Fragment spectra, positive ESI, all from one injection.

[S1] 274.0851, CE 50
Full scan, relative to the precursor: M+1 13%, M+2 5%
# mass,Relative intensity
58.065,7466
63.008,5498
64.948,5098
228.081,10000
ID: Composition C10H16N3O4S+; not identified further. Observed at 8.9 min.
Ranked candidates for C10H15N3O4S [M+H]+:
- Cn1cc(S(=O)(=O)N2CCCC(C(=O)O)C2)cn1 (0.11)
- not listed (0.89)

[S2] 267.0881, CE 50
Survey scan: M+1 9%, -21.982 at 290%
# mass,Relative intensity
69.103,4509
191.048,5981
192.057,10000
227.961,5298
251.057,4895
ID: Composition C9H16N4NaO2S+; not identified further. Another ion of the same compound would help confirm this. Observed at 8.9 min.

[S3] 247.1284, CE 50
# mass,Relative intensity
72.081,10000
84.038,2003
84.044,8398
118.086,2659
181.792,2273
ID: Ion C10H19N2O5+, likely [M+H]+ of C10H18N2O5; structure open. Observed at 9.8 min.
Ranked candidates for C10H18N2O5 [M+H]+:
- gamma-glutamylvaline, CC(C)C(NC(=O)CCC(N)C(=O)O)C(=O)O (0.30)
- Val-Glu, CC(C)C(N)C(=O)NC(CCC(=O)O)C(=O)O (0.23)
- 2-amino-5-[[(1S)-1-carboxybutyl]amino]-5-oxopentanoic acid, CCCC(NC(=O)CCC(N)C(=O)O)C(=O)O (0.05)
- H-glu-val-oh, CC(C)C(NC(=O)C(N)CCC(=O)O)C(=O)O (0.03)
- not listed (0.39)

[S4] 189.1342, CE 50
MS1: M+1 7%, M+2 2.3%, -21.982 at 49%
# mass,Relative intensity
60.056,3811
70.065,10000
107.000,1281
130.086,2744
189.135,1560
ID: Ion C7H17N4O2+, likely [M+H]+ of C7H16N4O2; structure open. Observed at 10.5 min.
Ranked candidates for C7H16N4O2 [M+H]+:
- Arginine methyl ester, COC(=O)C(N)CCCN=C(N)N (0.22)
- not listed (0.78)

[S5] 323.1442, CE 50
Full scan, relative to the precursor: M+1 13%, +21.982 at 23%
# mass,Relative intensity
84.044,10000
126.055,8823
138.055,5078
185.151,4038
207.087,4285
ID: Composition C12H23N2O8+; not identified further. Likely class: Organooxygen compounds. Observed at 10.6 min.
Ranked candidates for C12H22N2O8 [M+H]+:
- 3-O-(N-acetyl-glucosaminyl)-threonine, CC(=O)NC1C(OC(C)C(N)C(=O)O)OC(CO)C(O)C1O (0.44)
- not listed (0.56)

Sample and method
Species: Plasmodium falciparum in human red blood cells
Mass spectrometer: Thermo Orbitrap Exploris 240
Time: 8 h
Dose: 41 µM
Health: infected
Strain: PfD7-GFP
Material: red blood cells
Run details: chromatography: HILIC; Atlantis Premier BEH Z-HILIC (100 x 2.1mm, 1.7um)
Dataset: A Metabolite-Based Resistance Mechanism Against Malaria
